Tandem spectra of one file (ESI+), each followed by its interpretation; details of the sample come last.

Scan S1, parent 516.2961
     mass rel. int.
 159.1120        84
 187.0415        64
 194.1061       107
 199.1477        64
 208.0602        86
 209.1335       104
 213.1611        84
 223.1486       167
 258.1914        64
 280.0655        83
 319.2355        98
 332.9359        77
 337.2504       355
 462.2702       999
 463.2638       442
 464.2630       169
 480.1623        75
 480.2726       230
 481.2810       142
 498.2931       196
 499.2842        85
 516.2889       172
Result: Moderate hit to Taurocholic acid, C12(C)CCC(O)CC1CC(O)C1C2CC(O)C2(C)C(C(C)CCC(O)=NCCS(=O)(=O)O)CCC12; C26H45NO7S as [M+H]+. The formula is firmer than the structure. Belongs to Lipids and lipid-like molecules / Steroids and steroid derivatives. Retention time: 4.1 min.
Assigned peaks: 498.2931 C26H44NO6S+ (loss of H2O); 462.2702 C26H40NO4S+ (loss of 3 H2O); 337.2504 C24H33O+

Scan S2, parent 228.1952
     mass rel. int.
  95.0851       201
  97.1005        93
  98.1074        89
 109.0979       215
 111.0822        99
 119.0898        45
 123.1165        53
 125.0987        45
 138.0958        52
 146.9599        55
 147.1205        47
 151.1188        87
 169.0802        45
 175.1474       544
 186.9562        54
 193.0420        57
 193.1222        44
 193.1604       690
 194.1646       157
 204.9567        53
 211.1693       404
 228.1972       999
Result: The ion is C13H26NO2+. Retention time: 4.6 min.
Assigned peaks: 228.1972 precursor; 211.1693 C13H23O2+ (loss of NH3); 193.1604 C13H21O+ (loss of H2O + NH3); 175.1474 C13H19+ (loss of 2 H2O + NH3); 123.1165 C9H15+; 111.0822 C7H11O+; 97.1005 C7H13+; 95.0851 C7H11+

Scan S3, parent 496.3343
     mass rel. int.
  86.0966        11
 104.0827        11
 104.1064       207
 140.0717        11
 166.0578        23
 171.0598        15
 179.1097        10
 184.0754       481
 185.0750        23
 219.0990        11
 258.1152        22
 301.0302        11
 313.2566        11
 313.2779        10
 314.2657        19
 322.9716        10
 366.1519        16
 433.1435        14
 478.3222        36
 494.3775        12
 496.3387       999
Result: LPC 16:0, C24H50NO7P, [M+H]+; lysophosphatidylcholine by its class-specific fragments. Branching and the place of the chain on the backbone are not determined. Retention time: 5.9 min.
Assigned peaks: 496.3387 precursor; 104.1064 C5H14NO+

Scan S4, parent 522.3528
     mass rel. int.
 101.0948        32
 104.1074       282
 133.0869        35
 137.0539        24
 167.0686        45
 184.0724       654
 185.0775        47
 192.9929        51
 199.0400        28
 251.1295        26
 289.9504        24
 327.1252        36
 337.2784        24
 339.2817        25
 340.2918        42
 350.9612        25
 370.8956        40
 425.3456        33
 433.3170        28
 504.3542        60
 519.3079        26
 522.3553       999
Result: lysophosphatidylcholine; LPC 18:1; C26H52NO7P; [M+H]+. Retention time: 6.1 min.
Assigned peaks: 522.3553 precursor; 184.0724 C5H15NO4P+; 104.1074 C5H14NO+; 101.0948 C6H13O+

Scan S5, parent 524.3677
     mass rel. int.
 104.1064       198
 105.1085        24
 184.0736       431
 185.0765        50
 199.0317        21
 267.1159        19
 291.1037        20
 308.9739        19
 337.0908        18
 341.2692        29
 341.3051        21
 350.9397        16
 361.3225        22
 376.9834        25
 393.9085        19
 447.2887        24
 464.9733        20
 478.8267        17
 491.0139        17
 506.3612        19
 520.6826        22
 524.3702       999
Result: Fragments are those of a lysophosphatidylcholine. Mass fits LPC 18:0, C26H54NO7P, as [M+H]+. Retention time: 6.5 min.
Assigned peaks: 524.3702 precursor; 506.3612 C26H53NO6P+ (loss of H2O); 447.2887 C23H44O6P+ (loss of C3H11NO); 341.3051 C21H41O3+; 341.2692 C20H37O4+; 184.0736 C5H15NO4P+; 104.1064 C5H14NO+

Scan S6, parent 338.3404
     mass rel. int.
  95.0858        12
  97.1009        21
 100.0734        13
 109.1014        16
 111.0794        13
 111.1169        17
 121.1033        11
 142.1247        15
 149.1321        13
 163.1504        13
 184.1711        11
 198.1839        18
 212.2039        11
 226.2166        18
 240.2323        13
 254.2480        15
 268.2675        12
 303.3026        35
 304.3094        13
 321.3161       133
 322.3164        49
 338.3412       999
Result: Lipid FA 22:1 amide (C22H43NO, [M+H]+); chains and positions are not fixed. Retention time: 8.3 min.
Assigned peaks: 338.3412 precursor; 321.3161 C22H41O+ (loss of NH3); 303.3026 C22H39+ (loss of H2O + NH3); 254.2480 C16H32NO+ (loss of C6H12); 240.2323 C15H30NO+ (loss of C7H14); 226.2166 C14H28NO+; 198.1839 C12H24NO+; 184.1711 C11H22NO+; 149.1321 C11H17+; 111.1169 C8H15+; 111.0794 C7H11O+; 109.1014 C8H13+; 97.1009 C7H13+; 95.0858 C7H11+

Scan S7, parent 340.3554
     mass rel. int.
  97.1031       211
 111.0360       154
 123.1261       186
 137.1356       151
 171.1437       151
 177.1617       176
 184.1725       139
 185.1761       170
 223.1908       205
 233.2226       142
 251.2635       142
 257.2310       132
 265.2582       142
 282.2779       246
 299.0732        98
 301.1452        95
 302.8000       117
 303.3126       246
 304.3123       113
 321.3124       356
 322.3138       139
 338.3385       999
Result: No annotation. Retention time: 8.8 min.

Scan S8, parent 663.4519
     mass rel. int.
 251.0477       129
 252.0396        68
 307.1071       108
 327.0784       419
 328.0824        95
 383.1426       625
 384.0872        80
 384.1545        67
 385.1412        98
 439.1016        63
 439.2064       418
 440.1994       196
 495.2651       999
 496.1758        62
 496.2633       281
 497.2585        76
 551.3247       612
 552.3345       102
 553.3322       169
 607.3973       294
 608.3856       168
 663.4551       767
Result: Tentative: Tris(2,4-di-tert-butylphenyl)phosphate (C42H63O4P, [M+H]+), CC(C)(C)c1ccc(OP(=O)(Oc2ccc(C(C)(C)C)cc2C(C)(C)C)Oc2ccc(C(C)(C)C)cc2C(C)(C)C)c(C(C)(C)C)c1, or a close isomer. Class: Organic acids and derivatives / Organic phosphoric acids and derivatives. Retention time: 9.8 min.
Assigned peaks: 663.4551 precursor; 607.3973 C38H56O4P+ (loss of C4H8); 551.3247 C34H48O4P+; 495.2651 C30H40O4P+; 439.2064 C26H32O4P+; 383.1426 C22H24O4P+

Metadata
MS platform: maXis
Run type: blank
Dataset: Staphylococcus aureus SA113 - Mice atopic dermatitis experiments
